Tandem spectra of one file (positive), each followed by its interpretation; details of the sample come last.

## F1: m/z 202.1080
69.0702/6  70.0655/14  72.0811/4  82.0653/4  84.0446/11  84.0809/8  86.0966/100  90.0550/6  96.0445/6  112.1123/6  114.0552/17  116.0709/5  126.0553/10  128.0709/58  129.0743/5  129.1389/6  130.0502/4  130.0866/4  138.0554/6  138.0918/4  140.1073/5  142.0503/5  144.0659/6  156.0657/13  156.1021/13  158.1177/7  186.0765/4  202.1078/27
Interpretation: The ion is C9H16NO4+. Likely class: Carboxylic acids and derivatives. Observed at 21 s.
Assigned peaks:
- m/z 69.0702 C5H9+
- m/z 70.0655 C4H8N+
- m/z 72.0811 C4H10N+
- m/z 84.0446 C4H6NO+
- m/z 84.0809 C5H10N+
- m/z 86.0966 C5H12N+
- m/z 90.0550 C3H8NO2+
- m/z 96.0445 C5H6NO+
- m/z 112.1123 C7H14N+
- m/z 114.0552 C5H8NO2+
- m/z 116.0709 C5H10NO2+
- m/z 126.0553 C6H8NO2+
- m/z 128.0709 C6H10NO2+
- m/z 130.0866 C6H12NO2+
- m/z 138.0554 C7H8NO2+
- m/z 140.1073 C8H14NO+
- m/z 142.0503 C6H8NO3+
- m/z 144.0659 C6H10NO3+
- m/z 156.0657 C7H10NO3+
- m/z 156.1021 C8H14NO2+
- m/z 158.1177 C8H16NO2+
- m/z 202.1078 C9H16NO4+ precursor

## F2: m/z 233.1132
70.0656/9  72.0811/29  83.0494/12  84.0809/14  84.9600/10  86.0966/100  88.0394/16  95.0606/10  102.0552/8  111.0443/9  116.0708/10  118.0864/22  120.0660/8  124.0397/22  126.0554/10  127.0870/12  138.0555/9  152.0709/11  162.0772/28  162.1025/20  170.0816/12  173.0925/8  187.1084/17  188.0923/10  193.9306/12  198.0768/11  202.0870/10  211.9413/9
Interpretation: Likely formula C9H16N2O5 ([M+H]+, ion C9H17N2O5+). Likely class: Carboxylic acids and derivatives. Observed at 22 s.
Candidates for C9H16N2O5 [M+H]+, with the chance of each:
- Aspartyl-Valine, CC(C)C(NC(=O)C(N)CC(=O)O)C(=O)O (0.32)
- other (0.68)
Assigned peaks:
- m/z 70.0656 C4H8N+
- m/z 72.0811 C4H10N+
- m/z 83.0494 C5H7O+
- m/z 84.0809 C5H10N+
- m/z 86.0966 C5H12N+
- m/z 88.0394 C3H6NO2+
- m/z 95.0606 C5H7N2+
- m/z 102.0552 C4H8NO2+
- m/z 111.0443 C6H7O2+
- m/z 116.0708 C5H10NO2+
- m/z 118.0864 C5H12NO2+
- m/z 120.0660 C4H10NO3+
- m/z 124.0397 C6H6NO2+
- m/z 126.0554 C6H8NO2+
- m/z 127.0870 C6H11N2O+
- m/z 138.0555 C7H8NO2+
- m/z 152.0709 C8H10NO2+
- m/z 162.0772 C6H12NO4+
- m/z 170.0816 C8H12NO3+
- m/z 173.0925 C7H13N2O3+
- m/z 187.1084 C8H15N2O3+
- m/z 188.0923 C8H14NO4+
- m/z 198.0768 C9H12NO4+

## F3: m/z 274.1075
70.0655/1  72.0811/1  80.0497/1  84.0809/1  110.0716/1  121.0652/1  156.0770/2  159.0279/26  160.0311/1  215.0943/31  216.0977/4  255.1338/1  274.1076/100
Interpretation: Unknown. Observed at 22 s.

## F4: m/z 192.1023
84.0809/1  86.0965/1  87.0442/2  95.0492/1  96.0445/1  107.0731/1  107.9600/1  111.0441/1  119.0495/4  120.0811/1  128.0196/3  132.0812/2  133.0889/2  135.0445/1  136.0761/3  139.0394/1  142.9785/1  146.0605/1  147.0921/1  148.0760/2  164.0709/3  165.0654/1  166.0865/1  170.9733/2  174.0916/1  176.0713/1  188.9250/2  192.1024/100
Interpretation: The ion is C11H14NO2+. May be an in-source fragment. Observed at 24 s.
Assigned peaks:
- m/z 84.0809 C5H10N+
- m/z 87.0442 C4H7O2+
- m/z 95.0492 C6H7O+
- m/z 96.0445 C5H6NO+
- m/z 107.0731 C7H9N+•
- m/z 111.0441 C6H7O2+
- m/z 119.0495 C8H7O+
- m/z 120.0811 C8H10N+
- m/z 132.0812 C9H10N+
- m/z 135.0445 C8H7O2+
- m/z 136.0761 C8H10NO+
- m/z 146.0605 C9H8NO+
- m/z 148.0760 C9H10NO+
- m/z 164.0709 C9H10NO2+
- m/z 166.0865 C9H12NO2+
- m/z 174.0916 C11H12NO+
- m/z 176.0713 C10H10NO2+
- m/z 192.1024 C11H14NO2+ precursor

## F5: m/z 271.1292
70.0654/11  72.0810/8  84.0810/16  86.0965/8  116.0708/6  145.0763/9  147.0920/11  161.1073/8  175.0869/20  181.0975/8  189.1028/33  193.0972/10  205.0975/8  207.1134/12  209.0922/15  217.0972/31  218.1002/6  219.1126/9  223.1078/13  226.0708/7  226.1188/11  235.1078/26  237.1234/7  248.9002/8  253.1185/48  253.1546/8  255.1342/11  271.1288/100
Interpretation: Likely formula C12H18N2O5 ([M+H]+, ion C12H19N2O5+). Observed at 25 s.
Candidates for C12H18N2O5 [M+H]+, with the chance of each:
- OCC(O)C=Cc1cnc(CC(O)C(O)CO)cn1 (0.12)
- other (0.88)
Assigned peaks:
- m/z 70.0654 C4H8N+
- m/z 72.0810 C4H10N+
- m/z 84.0810 C5H10N+
- m/z 86.0965 C5H12N+
- m/z 116.0708 C5H10NO2+
- m/z 145.0763 C9H9N2+
- m/z 147.0920 C9H11N2+
- m/z 161.1073 C10H13N2+
- m/z 175.0869 C10H11N2O+
- m/z 181.0975 C9H13N2O2+
- m/z 189.1028 C11H13N2O+
- m/z 193.0972 C10H13N2O2+
- m/z 205.0975 C11H13N2O2+
- m/z 207.1134 C11H15N2O2+
- m/z 209.0922 C10H13N2O3+
- m/z 217.0972 C12H13N2O2+
- m/z 223.1078 C11H15N2O3+
- m/z 226.0708 C10H12NO5+
- m/z 235.1078 C12H15N2O3+
- m/z 253.1185 C12H17N2O4+
- m/z 271.1288 C12H19N2O5+ precursor

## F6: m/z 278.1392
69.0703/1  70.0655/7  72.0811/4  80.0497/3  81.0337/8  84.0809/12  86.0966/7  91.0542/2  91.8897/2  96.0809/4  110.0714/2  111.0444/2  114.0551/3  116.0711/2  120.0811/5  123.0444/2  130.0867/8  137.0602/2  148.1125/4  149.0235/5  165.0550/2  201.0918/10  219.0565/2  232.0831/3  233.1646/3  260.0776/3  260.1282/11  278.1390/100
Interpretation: The ion is C15H20NO4+. Observed at 31 s.
Assigned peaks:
- m/z 69.0703 C5H9+
- m/z 70.0655 C4H8N+
- m/z 72.0811 C4H10N+
- m/z 80.0497 C5H6N+
- m/z 81.0337 C5H5O+
- m/z 84.0809 C5H10N+
- m/z 86.0966 C5H12N+
- m/z 91.0542 C7H7+
- m/z 96.0809 C6H10N+
- m/z 111.0444 C6H7O2+
- m/z 114.0551 C5H8NO2+
- m/z 116.0711 C5H10NO2+
- m/z 120.0811 C8H10N+
- m/z 123.0444 C7H7O2+
- m/z 130.0867 C6H12NO2+
- m/z 137.0602 C8H9O2+
- m/z 148.1125 C10H14N+
- m/z 149.0235 C8H5O3+
- m/z 165.0550 C9H9O3+
- m/z 201.0918 C13H13O2+
- m/z 260.1282 C15H18NO3+
- m/z 278.1390 C15H20NO4+ precursor

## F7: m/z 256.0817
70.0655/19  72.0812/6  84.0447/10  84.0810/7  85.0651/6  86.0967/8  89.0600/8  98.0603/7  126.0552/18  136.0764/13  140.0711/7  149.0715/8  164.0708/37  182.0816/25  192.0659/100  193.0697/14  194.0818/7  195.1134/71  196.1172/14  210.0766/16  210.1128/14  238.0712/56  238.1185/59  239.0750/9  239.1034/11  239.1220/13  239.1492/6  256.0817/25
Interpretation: Likely formula C11H13NO6 ([M+H]+, ion C11H14NO6+). Observed at 32 s.
Candidates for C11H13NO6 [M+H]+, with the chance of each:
- 2-(3,4-dimethyl-2,5-dioxopyrrol-1-yl)pentanedioic acid, CC1=C(C)C(=O)N(C(CCC(=O)O)C(=O)O)C1=O (0.18)
- other (0.82)
Assigned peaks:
- m/z 70.0655 C4H8N+
- m/z 72.0812 C4H10N+
- m/z 84.0447 C4H6NO+
- m/z 84.0810 C5H10N+
- m/z 85.0651 C5H9O+
- m/z 89.0600 C4H9O2+
- m/z 98.0603 C5H8NO+
- m/z 126.0552 C6H8NO2+
- m/z 136.0764 C8H10NO+
- m/z 140.0711 C7H10NO2+
- m/z 164.0708 C9H10NO2+
- m/z 182.0816 C9H12NO3+
- m/z 192.0659 C10H10NO3+
- m/z 194.0818 C10H12NO3+
- m/z 210.0766 C10H12NO4+
- m/z 238.0712 C11H12NO5+
- m/z 256.0817 C11H14NO6+ precursor

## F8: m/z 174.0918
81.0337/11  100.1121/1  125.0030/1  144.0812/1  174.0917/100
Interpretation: The ion is C11H12NO+. Observed at 35 s.
Assigned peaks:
- m/z 81.0337 C5H5O+
- m/z 144.0812 C10H10N+
- m/z 174.0917 C11H12NO+ precursor

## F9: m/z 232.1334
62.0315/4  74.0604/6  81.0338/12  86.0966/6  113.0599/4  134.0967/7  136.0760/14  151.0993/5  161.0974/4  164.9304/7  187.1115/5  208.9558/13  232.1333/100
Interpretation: Likely formula C14H17NO2 ([M+H]+, ion C14H18NO2+). Observed at 81 s.
Assigned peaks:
- m/z 74.0604 C3H8NO+
- m/z 81.0338 C5H5O+
- m/z 86.0966 C5H12N+
- m/z 113.0599 C6H9O2+
- m/z 134.0967 C9H12N+
- m/z 136.0760 C8H10NO+
- m/z 151.0993 C9H13NO+•
- m/z 161.0974 C11H13O+
- m/z 187.1115 C13H15O+
- m/z 232.1333 C14H18NO2+ precursor

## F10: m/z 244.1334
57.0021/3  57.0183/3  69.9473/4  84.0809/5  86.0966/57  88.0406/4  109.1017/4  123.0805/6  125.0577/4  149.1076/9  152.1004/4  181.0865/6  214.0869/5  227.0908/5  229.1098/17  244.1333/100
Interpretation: The ion is C15H18NO2+. Observed at 94 s.
Candidates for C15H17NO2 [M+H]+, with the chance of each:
- 4-methoxy-N-(4-methoxyphenyl)-N-methylaniline, COc1ccc(N(C)c2ccc(OC)cc2)cc1 (0.10)
- 5,8-dimethoxy-1,2,3,4-tetrahydroacridine, COc1ccc(OC)c2nc3c(cc12)CCCC3 (0.08)
- other (0.82)
Assigned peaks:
- m/z 84.0809 C5H10N+
- m/z 86.0966 C5H12N+
- m/z 109.1017 C8H13+
- m/z 123.0805 C8H11O+
- m/z 214.0869 C13H12NO2+
- m/z 229.1098 C14H15NO2+•
- m/z 244.1333 C15H18NO2+ precursor

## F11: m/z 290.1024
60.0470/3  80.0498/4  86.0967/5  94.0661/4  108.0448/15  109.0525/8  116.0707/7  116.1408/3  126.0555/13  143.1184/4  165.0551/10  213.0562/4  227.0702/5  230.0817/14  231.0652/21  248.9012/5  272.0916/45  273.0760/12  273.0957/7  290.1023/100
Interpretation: The ion is C15H16NO5+. Observed at 113 s.
Assigned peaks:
- m/z 80.0498 C5H6N+
- m/z 94.0661 C6H8N+
- m/z 108.0448 C6H6NO+
- m/z 109.0525 C6H7NO+•
- m/z 116.0707 C5H10NO2+
- m/z 126.0555 C6H8NO2+
- m/z 165.0551 C9H9O3+
- m/z 227.0702 C14H11O3+
- m/z 230.0817 C13H12NO3+
- m/z 231.0652 C13H11O4+
- m/z 272.0916 C15H14NO4+
- m/z 273.0760 C15H13O5+
- m/z 290.1023 C15H16NO5+ precursor

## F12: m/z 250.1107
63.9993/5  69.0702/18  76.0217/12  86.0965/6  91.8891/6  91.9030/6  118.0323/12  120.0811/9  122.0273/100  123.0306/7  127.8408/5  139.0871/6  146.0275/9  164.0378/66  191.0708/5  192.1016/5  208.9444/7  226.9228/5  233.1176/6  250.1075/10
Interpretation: Likely formula C10H19NO4S ([M+H]+, ion C10H20NO4S+). Likely class: Carboxylic acids and derivatives. Observed at 114 s.
Candidates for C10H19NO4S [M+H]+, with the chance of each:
- N-acetylfelinine*, CC(=O)NC(CSC(C)(C)CCO)C(=O)O (0.17)
- CC(=O)NC(CSCCC(C)(C)O)C(=O)O (0.04)
- other (0.79)
Assigned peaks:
- m/z 69.0702 C5H9+
- m/z 76.0217 C2H6NS+
- m/z 86.0965 C5H12N+
- m/z 118.0323 C4H8NOS+
- m/z 120.0811 C8H10N+
- m/z 122.0273 C3H8NO2S+
- m/z 146.0275 C5H8NO2S+
- m/z 164.0378 C5H10NO3S+

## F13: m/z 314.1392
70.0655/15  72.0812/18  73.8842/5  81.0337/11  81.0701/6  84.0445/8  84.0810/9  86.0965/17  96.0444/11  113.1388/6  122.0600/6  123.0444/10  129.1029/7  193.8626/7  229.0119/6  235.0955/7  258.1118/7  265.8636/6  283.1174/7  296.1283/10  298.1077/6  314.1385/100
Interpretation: Best ion formula, uncertain: C18H20NO4+. Observed at 139 s.
Assigned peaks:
- m/z 70.0655 C4H8N+
- m/z 72.0812 C4H10N+
- m/z 81.0337 C5H5O+
- m/z 81.0701 C6H9+
- m/z 84.0445 C4H6NO+
- m/z 84.0810 C5H10N+
- m/z 86.0965 C5H12N+
- m/z 96.0444 C5H6NO+
- m/z 122.0600 C7H8NO+
- m/z 123.0444 C7H7O2+
- m/z 296.1283 C18H18NO3+
- m/z 298.1077 C17H16NO4+
- m/z 314.1385 C18H20NO4+ precursor

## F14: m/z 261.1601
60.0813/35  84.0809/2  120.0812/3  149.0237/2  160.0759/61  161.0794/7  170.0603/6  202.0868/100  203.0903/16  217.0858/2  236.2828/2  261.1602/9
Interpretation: The ion is C15H21N2O2+. Likely class: Carboxylic acids and derivatives. Observed at 151 s.
Assigned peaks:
- m/z 60.0813 C3H10N+
- m/z 160.0759 C10H10NO+
- m/z 202.0868 C12H12NO2+
- m/z 261.1602 C15H21N2O2+ precursor

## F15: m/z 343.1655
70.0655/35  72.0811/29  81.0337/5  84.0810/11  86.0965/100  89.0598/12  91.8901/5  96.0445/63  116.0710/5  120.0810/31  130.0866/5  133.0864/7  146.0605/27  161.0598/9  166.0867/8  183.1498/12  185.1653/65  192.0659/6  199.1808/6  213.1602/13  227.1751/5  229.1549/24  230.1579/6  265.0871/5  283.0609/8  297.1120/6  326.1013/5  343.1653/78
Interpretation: Best formula C19H22N2O4 as [M+H]+; not identified further. Observed at 156 s.
Assigned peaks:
- m/z 70.0655 C4H8N+
- m/z 72.0811 C4H10N+
- m/z 81.0337 C5H5O+
- m/z 84.0810 C5H10N+
- m/z 86.0965 C5H12N+
- m/z 96.0445 C5H6NO+
- m/z 116.0710 C5H10NO2+
- m/z 120.0810 C8H10N+
- m/z 130.0866 C6H12NO2+
- m/z 146.0605 C9H8NO+
- m/z 161.0598 C10H9O2+
- m/z 166.0867 C9H12NO2+
- m/z 192.0659 C10H10NO3+
- m/z 265.0871 C17H13O3+
- m/z 297.1120 C18H17O4+
- m/z 343.1653 C19H23N2O4+ precursor

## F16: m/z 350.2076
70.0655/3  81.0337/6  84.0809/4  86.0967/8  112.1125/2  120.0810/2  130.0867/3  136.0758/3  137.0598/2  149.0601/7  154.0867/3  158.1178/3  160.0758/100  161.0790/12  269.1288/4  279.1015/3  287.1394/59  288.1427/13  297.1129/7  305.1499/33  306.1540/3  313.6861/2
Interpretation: Likely formula C18H24N2O4 ([M+NH4]+, ion C18H28N3O4+). Observed at 157 s.
Assigned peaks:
- m/z 81.0337 C5H5O+
- m/z 84.0809 C5H10N+
- m/z 86.0967 C5H12N+
- m/z 149.0601 C9H9O2+
- m/z 160.0758 C10H10NO+
- m/z 269.1288 C16H17N2O2+
- m/z 287.1394 C16H19N2O3+
- m/z 305.1499 C16H21N2O4+

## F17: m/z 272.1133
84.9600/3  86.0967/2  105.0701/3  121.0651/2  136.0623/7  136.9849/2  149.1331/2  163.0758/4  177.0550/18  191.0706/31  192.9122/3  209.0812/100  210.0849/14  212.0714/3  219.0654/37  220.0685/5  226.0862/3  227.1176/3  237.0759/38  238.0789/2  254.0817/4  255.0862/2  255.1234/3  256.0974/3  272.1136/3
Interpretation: Likely formula C12H14O6 ([M+NH4]+, ion C12H18NO6+). Observed at 159 s.
Assigned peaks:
- m/z 177.0550 C10H9O3+
- m/z 191.0706 C11H11O3+
- m/z 209.0812 C11H13O4+
- m/z 219.0654 C12H11O4+
- m/z 237.0759 C12H13O5+
- m/z 272.1136 C12H18NO6+ precursor

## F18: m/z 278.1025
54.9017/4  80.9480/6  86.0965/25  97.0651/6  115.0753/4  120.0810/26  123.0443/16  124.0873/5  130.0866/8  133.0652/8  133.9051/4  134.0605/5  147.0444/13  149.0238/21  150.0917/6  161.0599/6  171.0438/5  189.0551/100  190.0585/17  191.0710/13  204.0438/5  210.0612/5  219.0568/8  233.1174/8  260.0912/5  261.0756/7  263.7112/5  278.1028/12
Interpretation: Likely formula C14H15NO5 ([M+H]+, ion C14H16NO5+). Observed at 159 s.
Candidates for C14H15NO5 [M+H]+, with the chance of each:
- CC(NC(=O)C=CC=Cc1ccc(O)c(O)c1)C(=O)O (in silico) (0.15)
- CC(NC(=O)C=CC=Cc1cc(O)cc(O)c1)C(=O)O (in silico) (0.05)
- other (0.80)
Assigned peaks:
- m/z 97.0651 C6H9O+
- m/z 115.0753 C6H11O2+
- m/z 120.0810 C8H10N+
- m/z 123.0443 C7H7O2+
- m/z 130.0866 C6H12NO2+
- m/z 133.0652 C9H9O+
- m/z 134.0605 C8H8NO+
- m/z 147.0444 C9H7O2+
- m/z 149.0238 C8H5O3+
- m/z 150.0917 C9H12NO+
- m/z 161.0599 C10H9O2+
- m/z 171.0438 C11H7O2+
- m/z 189.0551 C11H9O3+
- m/z 191.0710 C11H11O3+
- m/z 260.0912 C14H14NO4+
- m/z 261.0756 C14H13O5+
- m/z 278.1028 C14H16NO5+ precursor

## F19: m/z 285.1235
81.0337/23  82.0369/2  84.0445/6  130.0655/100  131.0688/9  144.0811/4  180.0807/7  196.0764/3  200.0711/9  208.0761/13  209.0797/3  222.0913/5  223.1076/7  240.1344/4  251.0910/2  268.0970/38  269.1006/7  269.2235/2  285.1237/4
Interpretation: [M+H]+ of C16H16N2O3; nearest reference O=C(O)C(Cc1c[nH]c2ccccc12)NCc1ccco1, or a close isomer. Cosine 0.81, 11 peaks. Observed at 165 s.
Assigned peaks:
- m/z 81.0337 C5H5O+
- m/z 130.0655 C9H8N+
- m/z 144.0811 C10H10N+
- m/z 180.0807 C13H10N+
- m/z 196.0764 C13H10NO+
- m/z 200.0711 C12H10NO2+
- m/z 208.0761 C14H10NO+
- m/z 222.0913 C15H12NO+
- m/z 268.0970 C16H14NO3+
- m/z 285.1237 C16H17N2O3+ precursor

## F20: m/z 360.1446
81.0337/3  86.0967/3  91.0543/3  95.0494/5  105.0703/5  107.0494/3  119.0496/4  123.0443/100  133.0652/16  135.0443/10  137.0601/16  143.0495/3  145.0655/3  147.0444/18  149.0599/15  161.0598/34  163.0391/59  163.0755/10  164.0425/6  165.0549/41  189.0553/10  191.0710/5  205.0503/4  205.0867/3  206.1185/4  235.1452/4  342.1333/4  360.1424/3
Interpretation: The ion is C19H22NO6+. Observed at 182 s.
Assigned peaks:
- m/z 95.0494 C6H7O+
- m/z 105.0703 C8H9+
- m/z 123.0443 C7H7O2+
- m/z 133.0652 C9H9O+
- m/z 135.0443 C8H7O2+
- m/z 137.0601 C8H9O2+
- m/z 147.0444 C9H7O2+
- m/z 149.0599 C9H9O2+
- m/z 161.0598 C10H9O2+
- m/z 163.0391 C9H7O3+
- m/z 163.0755 C10H11O2+
- m/z 165.0549 C9H9O3+
- m/z 189.0553 C11H9O3+
- m/z 191.0710 C11H11O3+
- m/z 205.0503 C11H9O4+
- m/z 206.1185 C12H16NO2+
- m/z 360.1424 C19H22NO6+ precursor

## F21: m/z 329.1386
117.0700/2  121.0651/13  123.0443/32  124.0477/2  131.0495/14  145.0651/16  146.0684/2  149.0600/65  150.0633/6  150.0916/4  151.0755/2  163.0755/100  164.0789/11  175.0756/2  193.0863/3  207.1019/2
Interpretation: The ion is C19H21O5+. Observed at 182 s.
Candidates, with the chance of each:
- 1,7-bis(3,4-dihydroxyphenyl)-6-hydroxyheptan-3-one, O=C(CCc1ccc(O)c(O)c1)CCC(O)Cc1ccc(O)c(O)c1 as [M+H-H2O]+ (0.29)
- Hirsutanonol, O=C(CCc1ccc(O)c(O)c1)CC(O)CCc1ccc(O)c(O)c1 as [M+H-H2O]+ (0.10)
- hirsutanone, O=C(C=CCCc1ccc(O)c(O)c1)CCc1ccc(O)c(O)c1 as [M+H]+ (0.05)
- other (0.56)
Assigned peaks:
- m/z 121.0651 C8H9O+
- m/z 123.0443 C7H7O2+
- m/z 131.0495 C9H7O+
- m/z 145.0651 C10H9O+
- m/z 149.0600 C9H9O2+
- m/z 163.0755 C10H11O2+

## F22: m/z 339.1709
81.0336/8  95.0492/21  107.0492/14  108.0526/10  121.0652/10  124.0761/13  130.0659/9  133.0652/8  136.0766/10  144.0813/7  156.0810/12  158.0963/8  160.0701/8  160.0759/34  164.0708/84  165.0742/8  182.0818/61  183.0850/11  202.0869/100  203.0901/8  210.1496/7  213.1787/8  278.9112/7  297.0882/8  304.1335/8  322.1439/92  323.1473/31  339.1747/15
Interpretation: Likely formula C20H22N2O3 ([M+H]+, ion C20H23N2O3+). Observed at 185 s.
Assigned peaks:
- m/z 81.0336 C5H5O+
- m/z 95.0492 C6H7O+
- m/z 107.0492 C7H7O+
- m/z 121.0652 C8H9O+
- m/z 124.0761 C7H10NO+
- m/z 130.0659 C9H8N+
- m/z 133.0652 C9H9O+
- m/z 136.0766 C8H10NO+
- m/z 144.0813 C10H10N+
- m/z 156.0810 C11H10N+
- m/z 158.0963 C11H12N+
- m/z 160.0759 C10H10NO+
- m/z 164.0708 C9H10NO2+
- m/z 182.0818 C9H12NO3+
- m/z 202.0869 C12H12NO2+
- m/z 304.1335 C20H18NO2+
- m/z 322.1439 C20H20NO3+
- m/z 339.1747 C20H23N2O3+ precursor

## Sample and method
Organism: Homo sapiens
MS platform: Q Exactive
Preparation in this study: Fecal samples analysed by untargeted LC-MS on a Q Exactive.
Clinical group: inflammatory bowel disease
Material: feces
Data set: IBD Stool Samples Metabolomics
Tags: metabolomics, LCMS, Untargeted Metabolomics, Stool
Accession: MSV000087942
